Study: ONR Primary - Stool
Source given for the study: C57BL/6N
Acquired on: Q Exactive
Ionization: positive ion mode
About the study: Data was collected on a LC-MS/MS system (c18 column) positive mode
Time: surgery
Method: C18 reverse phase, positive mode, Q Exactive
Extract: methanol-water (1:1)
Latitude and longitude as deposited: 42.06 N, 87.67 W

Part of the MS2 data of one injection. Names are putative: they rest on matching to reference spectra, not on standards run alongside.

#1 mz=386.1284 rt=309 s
93.915 5
97.013 5
156.011 6 C6H6NO2S+
229.109 59 C12H13N4O+
230.116 11 C12H14N4O+•
231.124 26 C12H15N4O+
293.071 6 C12H13N4O3S+ (C6H7N lost)
386.128 100 C18H20N5O3S+ (precursor)
ID: Likely formula C18H19N5O3S ([M+H]+, ion C18H20N5O3S+). Likely class: Benzene and substituted derivatives. Confidence 0.98.
Chance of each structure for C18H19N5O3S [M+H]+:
  Nc1ccc(S(=O)(=O)Nc2nc3ccccc3nc2N2CCOCC2)cc1 11%
  other 89%

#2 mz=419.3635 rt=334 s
91.054 6 C7H7+
105.070 87 C8H9+
117.070 40 C9H9+
131.086 52 C10H11+
145.102 10 C11H13+
242.248 7 C15H32NO+
274.727 6
355.301 25 C25H39O+ (CH8N2O lost)
384.326 100 C26H42NO+ (H2O + NH3 lost)
401.356 27
419.360 7 C26H47N2O2+ (precursor)
ID: Likely formula C26H46N2O2 ([M+H]+, ion C26H47N2O2+). Confidence 0.84.

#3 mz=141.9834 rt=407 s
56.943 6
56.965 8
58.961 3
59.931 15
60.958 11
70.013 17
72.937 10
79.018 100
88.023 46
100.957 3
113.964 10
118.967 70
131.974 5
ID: Unassigned.

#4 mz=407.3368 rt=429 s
57.070 35 C4H9+
67.098 3
71.086 26 C5H11+
85.101 20 C6H13+
89.060 100
133.086 31
208.771 3
265.093 4
ID: C22H46O6, [M+H]+: Laureth-5 or an isomer (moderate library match). C(COCCOCCOCCO)OCCOCCCCCCCCCCCC Chain isomers are possible. Compound class: Organic oxygen compounds > Organooxygen compounds.

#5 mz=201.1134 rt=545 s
55.042 5
68.909 7
119.957 7
154.087 6
155.974 7
160.088 9 C9H10N3+ (C2H3N lost)
161.083 8 C8H9N4+ (C3H4 lost)
184.087 8 C11H10N3+ (NH3 lost)
201.115 100 C11H13N4+ (precursor)
ID: The ion is C11H13N4+. Confidence 0.92.

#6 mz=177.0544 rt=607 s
57.996 4
60.063 4
89.060 5
107.049 52 C7H7O+ (C3H2O2 lost)
135.068 4
135.082 5
136.022 5
145.952 5
149.060 100 C9H9O2+ (CO lost)
177.054 40 C10H9O3+ (precursor)
ID: The ion is C10H9O3+. Confidence 0.93.
Chance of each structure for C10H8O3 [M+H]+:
  5-acetyl-3H-1-benzofuran-2-one, CC(=O)c1ccc2c(c1)CC(=O)O2 13%
  [4-(3-oxoprop-1-enyl)phenyl] formate, O=CC=Cc1ccc(OC=O)cc1 4%
  other 83%

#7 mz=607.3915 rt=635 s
57.071 23 C4H9+
131.925 7
270.019 6
310.311 8
327.079 47
383.141 41 C22H24O4P+
439.205 41 C26H32O4P+
495.267 100 C30H40O4P+
551.332 25
ID: Likely formula C38H55O4P ([M+H]+, ion C38H56O4P+). Likely class: Organic phosphoric acids and derivatives. Confidence 0.97.
Chance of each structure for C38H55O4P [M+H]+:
  CC(C)(C)c1ccc(OP(=O)(Oc2ccc(C(C)(C)C)cc2C(C)(C)C)Oc2ccc(C(C)(C)C)cc2C(C)(C)C)cc1 (in silico) 15%
  (2-tert-butylphenyl) bis(2,4-ditert-butylphenyl) phosphate, CC(C)(C)c1ccc(OP(=O)(Oc2ccccc2C(C)(C)C)Oc2ccc(C(C)(C)C)cc2C(C)(C)C)c(C(C)(C)C)c1 14%
  other 71%

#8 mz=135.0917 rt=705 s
54.034 2 C3H4N+ (C5H7N lost)
66.034 1 C4H4N+ (C4H7N lost)
67.029 1 C3H3N2+ (C5H8 lost)
67.055 2 C5H7+ (C3H4N2 lost)
68.050 1 C4H6N+ (C4H5N lost)
80.050 1 C5H6N+ (C3H5N lost)
81.045 1 C4H5N2+ (C4H6 lost)
91.054 1 C7H7+ (CH4N2 lost)
92.049 1 C6H6N+ (C2H5N lost)
93.045 2 C5H5N2+ (C3H6 lost)
93.057 1 C6H7N+•
94.029 1
94.040 3
94.065 9 C6H8N+ (C2H3N lost)
95.060 3 C5H7N2+ (C3H4 lost)
95.073 1
96.045 1
96.068 1
107.060 3 C6H7N2+ (C2H4 lost)
107.085 1
108.056 3
108.081 3 C7H10N+ (HCN lost)
109.076 5 C6H9N2+ (C2H2 lost)
110.060 2
112.050 2
118.040 1
118.065 2 C8H8N+ (NH3 lost)
119.060 1 C7H7N2+ (CH4 lost)
125.071 1
126.066 1
135.092 100 C8H11N2+ (precursor)
ID: The ion is C8H11N2+. Confidence 1.00.

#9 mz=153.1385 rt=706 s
59.061 1 C2H7N2+ (C7H10 lost)
70.065 1 C4H8N+ (C5H9N lost)
71.061 2 C3H7N2+ (C6H10 lost)
83.060 1 C4H7N2+ (C5H10 lost)
84.056 1
84.081 1 C5H10N+ (C4H7N lost)
94.065 1 C6H8N+ (C3H9N lost)
95.060 2 C5H7N2+ (C4H10 lost)
96.081 1 C6H10N+ (C3H7N lost)
108.081 1 C7H10N+ (C2H7N lost)
109.076 1 C6H9N2+ (C3H8 lost)
110.072 2
110.084 2
111.055 1
111.066 2
111.092 4 C6H11N2+ (C3H6 lost)
112.051 1
112.075 2
112.087 3
112.112 1 C7H14N+ (C2H3N lost)
124.087 2
125.071 1
125.082 1
125.090 1
125.107 1 C7H13N2+ (C2H4 lost)
135.092 2
136.087 2
153.139 100 C9H17N2+ (precursor)
ID: The ion is C9H17N2+. Confidence 0.98.

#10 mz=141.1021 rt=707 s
55.055 6 C4H7+ (C3H6N2O lost)
56.050 6 C3H6N+ (C4H7NO lost)
57.045 5 C2H5N2+ (C5H8O lost)
58.066 19 C3H8N+ (C4H5NO lost)
59.061 27 C2H7N2+ (C5H6O lost)
60.045 7 C2H6NO+ (C5H7N lost)
72.081 5 C4H10N+ (C3H3NO lost)
73.076 4 C3H9N2+ (C4H4O lost)
74.097 26 C4H12N+ (C3HNO lost)
82.065 22 C5H8N+ (C2H5NO lost)
83.049 17 C5H7O+ (C2H6N2 lost)
83.060 5 C4H7N2+ (C3H6O lost)
83.086 3
85.076 3
96.081 3
98.071 20
98.096 7 C6H12N+ (HNCO lost)
99.055 5 C4H7N2O+ (C3H6 lost)
99.092 95 C5H11N2+ (C2H2O lost)
100.076 17 C5H10NO+ (C2H3N lost)
100.095 4
100.112 7
113.107 8 C6H13N2+ (CO lost)
118.967 6
122.071 16
123.055 4
123.067 4
123.092 5 C7H11N2+ (H2O lost)
124.076 3
141.102 100 C7H13N2O+ (precursor)
ID: The ion is C7H13N2O+. Confidence 1.00.

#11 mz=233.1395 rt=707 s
59.061 11 C2H7N2+
107.060 6 C6H7N2+
109.076 31 C6H9N2+
110.071 13 C5H8N3+
123.092 12 C7H11N2+
124.087 35 C6H10N3+
125.082 12 C5H9N4+
133.076 13 C8H9N2+
134.071 5 C7H8N3+ (C5H9NO lost)
136.087 15 C7H10N3+ (C5H7NO lost)
147.092 12 C9H11N2+ (C3H6N2O lost)
148.087 12 C8H10N3+ (C4H7NO lost)
149.082 12 C7H9N4+ (C5H8O lost)
149.108 7 C9H13N2+ (C3H4N2O lost)
150.102 29 C8H12N3+ (C4H5NO lost)
151.086 7 C8H11N2O+ (C4H6N2 lost)
151.098 6 C7H11N4+ (C5H6O lost)
162.103 6 C9H12N3+ (C3H5NO lost)
173.108 11 C11H13N2+ (CH4N2O lost)
174.103 38 C10H12N3+ (C2H5NO lost)
174.127 7
175.086 7 C10H11N2O+ (C2H6N2 lost)
175.099 21 C11H13NO+•
175.123 18 C11H15N2+ (CH2N2O lost)
176.082 12 C9H10N3O+ (C3H7N lost)
190.097 12 C10H12N3O+ (C2H5N lost)
190.134 12 C11H16N3+ (HNCO lost)
191.093 17 C9H11N4O+ (C3H6 lost)
191.130 30 C10H15N4+ (C2H2O lost)
191.155 6
192.112 16
192.126 6 C11H16N2O+•
192.150 13
216.114 13 C12H14N3O+ (NH3 lost)
217.110 5
233.140 100 C12H17N4O+ (precursor)
ID: Best ion formula, uncertain: C12H17N4O+. Confidence 0.78.
